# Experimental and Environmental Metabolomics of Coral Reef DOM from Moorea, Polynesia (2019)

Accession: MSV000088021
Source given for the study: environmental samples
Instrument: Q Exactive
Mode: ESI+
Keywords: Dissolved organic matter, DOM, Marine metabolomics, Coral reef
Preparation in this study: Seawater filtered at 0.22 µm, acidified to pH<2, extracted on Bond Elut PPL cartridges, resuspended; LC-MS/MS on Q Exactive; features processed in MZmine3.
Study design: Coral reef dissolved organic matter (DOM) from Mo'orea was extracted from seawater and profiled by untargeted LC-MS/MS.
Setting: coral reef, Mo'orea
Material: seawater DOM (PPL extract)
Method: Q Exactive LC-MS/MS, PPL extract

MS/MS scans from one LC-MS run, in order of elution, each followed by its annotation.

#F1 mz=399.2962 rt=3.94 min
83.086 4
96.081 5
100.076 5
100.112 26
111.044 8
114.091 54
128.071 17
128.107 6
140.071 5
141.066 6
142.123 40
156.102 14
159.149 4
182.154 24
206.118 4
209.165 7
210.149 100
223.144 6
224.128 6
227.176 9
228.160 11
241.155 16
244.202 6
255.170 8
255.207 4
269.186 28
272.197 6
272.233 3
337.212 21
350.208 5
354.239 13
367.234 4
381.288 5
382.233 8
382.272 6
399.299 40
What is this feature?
Likely formula C20H38N4O4 ([M+H]+, ion C20H39N4O4+).
Fragment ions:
96.081 = C6H10N+
100.076 = C5H10NO+
100.112 = C6H14N+
111.044 = C6H7O2+
114.091 = C6H12NO+
128.107 = C7H14NO+
140.071 = C7H10NO2+
141.066 = C6H9N2O2+
142.123 = C8H16NO+
156.102 = C8H14NO2+
159.149 = C8H19N2O+
182.154 = C11H20NO+
206.118 = C12H16NO2+ loss of C8H23N3O2
209.165 = C12H21N2O+ loss of C8H18N2O3
210.149 = C12H20NO2+ loss of C8H19N3O2
223.144 = C12H19N2O2+ loss of C8H20N2O2
224.128 = C12H18NO3+ loss of C8H21N3O
227.176 = C12H23N2O2+ loss of C8H16N2O2
228.160 = C12H22NO3+ loss of C8H17N3O
241.155 = C12H21N2O3+ loss of C8H18N2O
244.202 = C12H26N3O2+ loss of C8H13NO2
255.170 = C13H23N2O3+ loss of C7H16N2O
255.207 = C14H27N2O2+ loss of C6H12N2O2
269.186 = C14H25N2O3+ loss of C6H14N2O
272.197 = C13H26N3O3+ loss of C7H13NO
354.239 = C18H32N3O4+ loss of C2H7N
381.288 = C20H37N4O3+ loss of H2O
382.272 = C20H36N3O4+ loss of NH3
399.299 = C20H39N4O4+ precursor

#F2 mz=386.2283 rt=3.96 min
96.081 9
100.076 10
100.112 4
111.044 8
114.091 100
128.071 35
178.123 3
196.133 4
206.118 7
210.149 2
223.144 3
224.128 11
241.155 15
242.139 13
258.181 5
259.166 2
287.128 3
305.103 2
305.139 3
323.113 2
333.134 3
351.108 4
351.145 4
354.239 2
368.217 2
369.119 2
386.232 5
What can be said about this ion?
Likely formula C18H31N3O6 ([M+H]+, ion C18H32N3O6+).
Fragment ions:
96.081 = C6H10N+
100.076 = C5H10NO+
111.044 = C6H7O2+
114.091 = C6H12NO+
196.133 = C11H18NO2+ loss of C7H14N2O4
206.118 = C12H16NO2+ loss of C6H16N2O4
224.128 = C12H18NO3+ loss of C6H14N2O3
241.155 = C12H21N2O3+ loss of C6H11NO3
242.139 = C12H20NO4+ loss of C6H12N2O2
258.181 = C12H24N3O3+ loss of C6H8O3
386.232 = C18H32N3O6+ precursor

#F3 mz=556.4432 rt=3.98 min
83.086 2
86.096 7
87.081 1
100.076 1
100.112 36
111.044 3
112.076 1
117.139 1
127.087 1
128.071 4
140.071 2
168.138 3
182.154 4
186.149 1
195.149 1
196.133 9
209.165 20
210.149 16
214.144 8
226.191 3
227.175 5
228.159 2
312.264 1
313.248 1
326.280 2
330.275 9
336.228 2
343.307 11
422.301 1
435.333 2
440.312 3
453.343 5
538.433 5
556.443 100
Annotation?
Likely formula C29H57N5O5 ([M+H]+, ion C29H58N5O5+). Likely class: Fatty Acyls.
Fragment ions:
83.086 = C6H11+
86.096 = C5H12N+
100.112 = C6H14N+
111.044 = C6H7O2+
140.071 = C7H10NO2+
168.138 = C10H18NO+
182.154 = C11H20NO+
196.133 = C11H18NO2+
209.165 = C12H21N2O+
210.149 = C12H20NO2+
214.144 = C11H20NO3+
226.191 = C12H24N3O+
227.175 = C12H23N2O2+
228.159 = C12H22NO3+
326.280 = C18H36N3O2+
330.275 = C17H36N3O3+
343.307 = C18H39N4O2+
440.312 = C23H42N3O5+ loss of C6H16N2
453.343 = C24H45N4O4+ loss of C5H13NO
538.433 = C29H56N5O4+ loss of H2O
556.443 = C29H58N5O5+ precursor

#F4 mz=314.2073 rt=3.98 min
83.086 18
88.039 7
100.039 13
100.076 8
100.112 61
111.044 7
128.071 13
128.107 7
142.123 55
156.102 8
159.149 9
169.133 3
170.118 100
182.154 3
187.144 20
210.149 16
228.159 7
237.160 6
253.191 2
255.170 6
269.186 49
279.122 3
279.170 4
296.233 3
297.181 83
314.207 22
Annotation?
Composition C15H28N3O4+; not identified further.
Fragment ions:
83.086 = C6H11+
88.039 = C3H6NO2+
100.039 = C4H6NO2+
100.076 = C5H10NO+
100.112 = C6H14N+
111.044 = C6H7O2+
128.107 = C7H14NO+ loss of C8H14N2O3
142.123 = C8H16NO+ loss of C7H12N2O3
156.102 = C8H14NO2+ loss of C7H14N2O2
159.149 = C8H19N2O+ loss of C7H9NO3
170.118 = C9H16NO2+ loss of C6H12N2O2
187.144 = C9H19N2O2+ loss of C6H9NO2
210.149 = C12H20NO2+ loss of C3H8N2O2
228.159 = C12H22NO3+ loss of C3H6N2O
237.160 = C13H21N2O2+ loss of C2H7NO2
255.170 = C13H23N2O3+ loss of C2H5NO
269.186 = C14H25N2O3+ loss of CH3NO
297.181 = C15H25N2O4+ loss of NH3
314.207 = C15H28N3O4+ precursor

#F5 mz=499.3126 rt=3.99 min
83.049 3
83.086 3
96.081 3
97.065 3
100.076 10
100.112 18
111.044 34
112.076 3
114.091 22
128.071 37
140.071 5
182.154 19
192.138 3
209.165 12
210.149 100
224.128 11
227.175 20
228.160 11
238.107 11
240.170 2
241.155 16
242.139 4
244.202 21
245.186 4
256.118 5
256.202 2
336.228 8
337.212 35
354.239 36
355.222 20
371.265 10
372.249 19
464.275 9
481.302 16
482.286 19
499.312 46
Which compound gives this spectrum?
Likely formula C24H42N4O7 ([M+H]+, ion C24H43N4O7+).
Fragment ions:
100.076 = C5H10NO+
100.112 = C6H14N+
111.044 = C6H7O2+
114.091 = C6H12NO+
140.071 = C7H10NO2+
182.154 = C11H20NO+
209.165 = C12H21N2O+
210.149 = C12H20NO2+
224.128 = C12H18NO3+
227.175 = C12H23N2O2+
228.160 = C12H22NO3+
238.107 = C12H16NO4+
241.155 = C12H21N2O3+
244.202 = C12H26N3O2+
256.118 = C12H18NO5+
336.228 = C18H30N3O3+ loss of C6H13NO4
337.212 = C18H29N2O4+ loss of C6H14N2O3
354.239 = C18H32N3O4+ loss of C6H11NO3
355.222 = C18H31N2O5+ loss of C6H12N2O2
371.265 = C18H35N4O4+ loss of C6H8O3
372.249 = C18H34N3O5+ loss of C6H9NO2
464.275 = C24H38N3O6+ loss of H2O + NH3
481.302 = C24H41N4O6+ loss of H2O
482.286 = C24H40N3O7+ loss of NH3
499.312 = C24H43N4O7+ precursor

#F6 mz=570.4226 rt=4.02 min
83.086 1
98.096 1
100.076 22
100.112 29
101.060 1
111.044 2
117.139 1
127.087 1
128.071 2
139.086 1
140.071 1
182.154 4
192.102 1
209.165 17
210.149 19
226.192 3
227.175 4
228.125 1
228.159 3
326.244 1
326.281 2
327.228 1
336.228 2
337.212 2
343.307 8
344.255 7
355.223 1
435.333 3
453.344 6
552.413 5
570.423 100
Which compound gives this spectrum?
Likely formula C29H55N5O6 ([M+H]+, ion C29H56N5O6+).
Fragment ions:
83.086 = C6H11+
100.076 = C5H10NO+
100.112 = C6H14N+
111.044 = C6H7O2+
139.086 = C7H11N2O+
182.154 = C11H20NO+
192.102 = C11H14NO2+
209.165 = C12H21N2O+
210.149 = C12H20NO2+
226.192 = C12H24N3O+
227.175 = C12H23N2O2+
228.159 = C12H22NO3+
326.281 = C18H36N3O2+
336.228 = C18H30N3O3+
337.212 = C18H29N2O4+
343.307 = C18H39N4O2+
344.255 = C17H34N3O4+
435.333 = C24H43N4O3+ loss of C5H13NO3
453.344 = C24H45N4O4+ loss of C5H11NO2
552.413 = C29H54N5O5+ loss of H2O
570.423 = C29H56N5O6+ precursor

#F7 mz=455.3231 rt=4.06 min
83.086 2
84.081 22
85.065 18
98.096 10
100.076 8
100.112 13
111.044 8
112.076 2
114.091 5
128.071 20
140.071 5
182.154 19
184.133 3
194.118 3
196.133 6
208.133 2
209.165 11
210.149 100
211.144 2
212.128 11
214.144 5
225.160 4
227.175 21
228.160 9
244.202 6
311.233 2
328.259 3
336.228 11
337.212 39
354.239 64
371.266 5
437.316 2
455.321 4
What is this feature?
Likely formula C23H42N4O5 ([M+H]+, ion C23H43N4O5+).
Fragment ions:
84.081 = C5H10N+
85.065 = C5H9O+
98.096 = C6H12N+
100.076 = C5H10NO+
100.112 = C6H14N+
111.044 = C6H7O2+
114.091 = C6H12NO+
140.071 = C7H10NO2+
182.154 = C11H20NO+
196.133 = C11H18NO2+
209.165 = C12H21N2O+
210.149 = C12H20NO2+
212.128 = C11H18NO3+
214.144 = C11H20NO3+
227.175 = C12H23N2O2+
228.160 = C12H22NO3+
244.202 = C12H26N3O2+
336.228 = C18H30N3O3+ loss of C5H13NO2
337.212 = C18H29N2O4+ loss of C5H14N2O
354.239 = C18H32N3O4+ loss of C5H11NO
371.266 = C18H35N4O4+ loss of C5H8O
455.321 = C23H43N4O5+ precursor

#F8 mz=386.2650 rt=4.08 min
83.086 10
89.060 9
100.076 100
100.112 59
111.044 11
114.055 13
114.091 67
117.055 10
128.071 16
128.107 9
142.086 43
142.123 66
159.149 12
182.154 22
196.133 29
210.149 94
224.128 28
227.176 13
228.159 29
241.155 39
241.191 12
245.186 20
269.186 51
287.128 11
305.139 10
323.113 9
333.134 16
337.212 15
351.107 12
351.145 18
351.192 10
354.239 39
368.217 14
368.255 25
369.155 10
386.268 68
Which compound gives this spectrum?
Not annotated.

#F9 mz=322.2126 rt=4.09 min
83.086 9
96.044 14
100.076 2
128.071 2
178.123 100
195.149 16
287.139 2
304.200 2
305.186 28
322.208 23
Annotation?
Ion formula probably C17H28N3O3+.
Fragment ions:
83.086 = C6H11+
96.044 = C5H6NO+
178.123 = C11H16NO+ loss of C6H12N2O2
195.149 = C11H19N2O+ loss of C6H9NO2
305.186 = C17H25N2O3+ loss of NH3

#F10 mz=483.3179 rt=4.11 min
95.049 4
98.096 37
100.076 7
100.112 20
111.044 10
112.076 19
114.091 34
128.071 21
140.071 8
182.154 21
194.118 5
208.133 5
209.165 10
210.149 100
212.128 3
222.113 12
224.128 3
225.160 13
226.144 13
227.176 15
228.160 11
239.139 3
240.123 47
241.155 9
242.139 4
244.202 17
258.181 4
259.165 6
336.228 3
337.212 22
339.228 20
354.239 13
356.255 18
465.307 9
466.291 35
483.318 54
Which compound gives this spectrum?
Composition C24H43N4O6+; not identified further.
Fragment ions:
95.049 = C6H7O+
98.096 = C6H12N+
100.076 = C5H10NO+
100.112 = C6H14N+
111.044 = C6H7O2+
112.076 = C6H10NO+
114.091 = C6H12NO+
140.071 = C7H10NO2+
182.154 = C11H20NO+
194.118 = C11H16NO2+
208.133 = C12H18NO2+
209.165 = C12H21N2O+
210.149 = C12H20NO2+
222.113 = C12H16NO3+
225.160 = C12H21N2O2+
226.144 = C12H20NO3+
227.176 = C12H23N2O2+
228.160 = C12H22NO3+
240.123 = C12H18NO4+
241.155 = C12H21N2O3+
244.202 = C12H26N3O2+
258.181 = C12H24N3O3+
259.165 = C12H23N2O4+
337.212 = C18H29N2O4+ loss of C6H14N2O2
339.228 = C18H31N2O4+ loss of C6H12N2O2
354.239 = C18H32N3O4+ loss of C6H11NO2
356.255 = C18H34N3O4+ loss of C6H9NO2
465.307 = C24H41N4O5+ loss of H2O
466.291 = C24H40N3O6+ loss of NH3
483.318 = C24H43N4O6+ precursor

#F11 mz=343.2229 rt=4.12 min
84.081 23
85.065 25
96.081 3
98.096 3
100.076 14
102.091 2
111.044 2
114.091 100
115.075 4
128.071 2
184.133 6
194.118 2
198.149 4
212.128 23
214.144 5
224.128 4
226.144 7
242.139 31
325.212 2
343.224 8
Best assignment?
Likely formula C17H30N2O5 ([M+H]+, ion C17H31N2O5+).
Fragment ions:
84.081 = C5H10N+
85.065 = C5H9O+
100.076 = C5H10NO+
114.091 = C6H12NO+
184.133 = C10H18NO2+ loss of C7H13NO3
198.149 = C11H20NO2+ loss of C6H11NO3
212.128 = C11H18NO3+ loss of C6H13NO2
214.144 = C11H20NO3+ loss of C6H11NO2
224.128 = C12H18NO3+ loss of C5H13NO2
226.144 = C12H20NO3+ loss of C5H11NO2
242.139 = C12H20NO4+ loss of C5H11NO
343.224 = C17H31N2O5+ precursor

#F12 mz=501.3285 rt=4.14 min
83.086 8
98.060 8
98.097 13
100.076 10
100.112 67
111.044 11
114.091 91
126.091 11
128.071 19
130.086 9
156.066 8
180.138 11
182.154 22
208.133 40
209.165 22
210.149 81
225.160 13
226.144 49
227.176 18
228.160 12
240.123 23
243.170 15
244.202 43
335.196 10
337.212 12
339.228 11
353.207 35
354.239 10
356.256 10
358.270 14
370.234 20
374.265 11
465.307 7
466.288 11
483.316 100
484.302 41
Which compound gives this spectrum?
Likely formula C24H44N4O7 ([M+H]+, ion C24H45N4O7+).
Fragment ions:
83.086 = C6H11+
98.060 = C5H8NO+
98.097 = C6H12N+
100.076 = C5H10NO+
100.112 = C6H14N+
111.044 = C6H7O2+
114.091 = C6H12NO+
126.091 = C7H12NO+
130.086 = C6H12NO2+
156.066 = C7H10NO3+
180.138 = C11H18NO+
182.154 = C11H20NO+
208.133 = C12H18NO2+
209.165 = C12H21N2O+
210.149 = C12H20NO2+
225.160 = C12H21N2O2+
226.144 = C12H20NO3+
227.176 = C12H23N2O2+
228.160 = C12H22NO3+
240.123 = C12H18NO4+
243.170 = C12H23N2O3+
244.202 = C12H26N3O2+
337.212 = C18H29N2O4+ loss of C6H16N2O3
339.228 = C18H31N2O4+ loss of C6H14N2O3
353.207 = C18H29N2O5+ loss of C6H16N2O2
354.239 = C18H32N3O4+ loss of C6H13NO3
356.256 = C18H34N3O4+ loss of C6H11NO3
358.270 = C18H36N3O4+ loss of C6H9NO3
370.234 = C18H32N3O5+ loss of C6H13NO2
374.265 = C18H36N3O5+ loss of C6H9NO2
465.307 = C24H41N4O5+ loss of 2 H2O
483.316 = C24H43N4O6+ loss of H2O
484.302 = C24H42N3O7+ loss of NH3

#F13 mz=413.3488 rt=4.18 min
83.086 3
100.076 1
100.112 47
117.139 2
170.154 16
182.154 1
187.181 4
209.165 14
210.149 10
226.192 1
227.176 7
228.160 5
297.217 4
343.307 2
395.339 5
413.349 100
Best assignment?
Likely formula C22H44N4O3 ([M+H]+, ion C22H45N4O3+). Likely class: Fatty Acyls.
Fragment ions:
83.086 = C6H11+
100.112 = C6H14N+
170.154 = C10H20NO+
187.181 = C10H23N2O+
209.165 = C12H21N2O+
210.149 = C12H20NO2+
227.176 = C12H23N2O2+ loss of C10H22N2O
228.160 = C12H22NO3+ loss of C10H23N3
297.217 = C16H29N2O3+ loss of C6H16N2
343.307 = C18H39N4O2+ loss of C4H6O
395.339 = C22H43N4O2+ loss of H2O
413.349 = C22H45N4O3+ precursor
Structure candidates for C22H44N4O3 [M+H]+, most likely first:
CCCC(=O)NCCCCCCNC(=O)CCCCC(=O)NCCCCCCN (in silico) (0.11)
other (0.89)

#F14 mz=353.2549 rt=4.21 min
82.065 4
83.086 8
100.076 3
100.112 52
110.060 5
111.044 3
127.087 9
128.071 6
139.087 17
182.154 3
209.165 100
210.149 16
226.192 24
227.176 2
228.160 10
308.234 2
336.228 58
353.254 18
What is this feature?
Composition C18H33N4O3+; not identified further.
Fragment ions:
83.086 = C6H11+
100.112 = C6H14N+
110.060 = C6H8NO+
127.087 = C6H11N2O+
139.087 = C7H11N2O+
209.165 = C12H21N2O+ loss of C6H12N2O2
210.149 = C12H20NO2+ loss of C6H13N3O
226.192 = C12H24N3O+ loss of C6H9NO2
228.160 = C12H22NO3+ loss of C6H11N3
336.228 = C18H30N3O3+ loss of NH3
353.254 = C18H33N4O3+ precursor

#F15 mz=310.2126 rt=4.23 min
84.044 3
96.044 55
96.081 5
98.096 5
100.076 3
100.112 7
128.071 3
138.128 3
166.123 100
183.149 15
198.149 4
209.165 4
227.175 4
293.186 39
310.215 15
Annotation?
Composition C16H28N3O3+; not identified further.
Fragment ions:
96.044 = C5H6NO+
96.081 = C6H10N+
98.096 = C6H12N+
100.112 = C6H14N+
166.123 = C10H16NO+ loss of C6H12N2O2
183.149 = C10H19N2O+ loss of C6H9NO2
198.149 = C11H20NO2+ loss of C5H8N2O
227.175 = C12H23N2O2+ loss of C4H5NO
293.186 = C16H25N2O3+ loss of NH3
310.215 = C16H28N3O3+ precursor

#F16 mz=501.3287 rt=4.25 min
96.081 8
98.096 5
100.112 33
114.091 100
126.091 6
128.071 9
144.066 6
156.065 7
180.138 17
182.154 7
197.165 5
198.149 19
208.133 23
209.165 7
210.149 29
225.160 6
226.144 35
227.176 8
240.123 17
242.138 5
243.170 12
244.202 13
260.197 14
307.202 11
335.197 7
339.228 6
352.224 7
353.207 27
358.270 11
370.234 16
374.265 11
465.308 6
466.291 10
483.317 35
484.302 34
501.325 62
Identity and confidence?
Unknown.

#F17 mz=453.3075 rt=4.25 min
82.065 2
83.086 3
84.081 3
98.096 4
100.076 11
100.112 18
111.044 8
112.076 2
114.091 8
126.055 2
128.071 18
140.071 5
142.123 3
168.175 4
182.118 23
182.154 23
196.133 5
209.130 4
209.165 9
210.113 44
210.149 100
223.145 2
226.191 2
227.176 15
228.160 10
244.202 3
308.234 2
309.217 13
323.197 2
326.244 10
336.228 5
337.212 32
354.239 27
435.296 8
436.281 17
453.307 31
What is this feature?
Composition C23H41N4O5+; not identified further.
Fragment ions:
100.076 = C5H10NO+
100.112 = C6H14N+
111.044 = C6H7O2+
114.091 = C6H12NO+
140.071 = C7H10NO2+
182.118 = C10H16NO2+
182.154 = C11H20NO+
196.133 = C11H18NO2+
209.165 = C12H21N2O+
210.113 = C11H16NO3+
210.149 = C12H20NO2+
227.176 = C12H23N2O2+
228.160 = C12H22NO3+
309.217 = C17H29N2O3+ loss of C6H12N2O2
326.244 = C17H32N3O3+ loss of C6H9NO2
336.228 = C18H30N3O3+ loss of C5H11NO2
337.212 = C18H29N2O4+ loss of C5H12N2O
354.239 = C18H32N3O4+ loss of C5H9NO
435.296 = C23H39N4O4+ loss of H2O
436.281 = C23H38N3O5+ loss of NH3
453.307 = C23H41N4O5+ precursor

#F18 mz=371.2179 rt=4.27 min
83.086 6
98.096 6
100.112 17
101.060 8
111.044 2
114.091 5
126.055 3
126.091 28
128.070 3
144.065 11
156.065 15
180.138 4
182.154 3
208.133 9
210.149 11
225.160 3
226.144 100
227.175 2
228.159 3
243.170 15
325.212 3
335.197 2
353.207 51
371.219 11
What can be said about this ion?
Likely formula C18H30N2O6 ([M+H]+, ion C18H31N2O6+).
Fragment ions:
83.086 = C6H11+
98.096 = C6H12N+
100.112 = C6H14N+
101.060 = C5H9O2+
114.091 = C6H12NO+
126.091 = C7H12NO+
144.065 = C6H10NO3+
156.065 = C7H10NO3+
208.133 = C12H18NO2+ loss of C6H13NO4
210.149 = C12H20NO2+ loss of C6H11NO4
226.144 = C12H20NO3+ loss of C6H11NO3
243.170 = C12H23N2O3+ loss of C6H8O3
353.207 = C18H29N2O5+ loss of H2O
371.219 = C18H31N2O6+ precursor
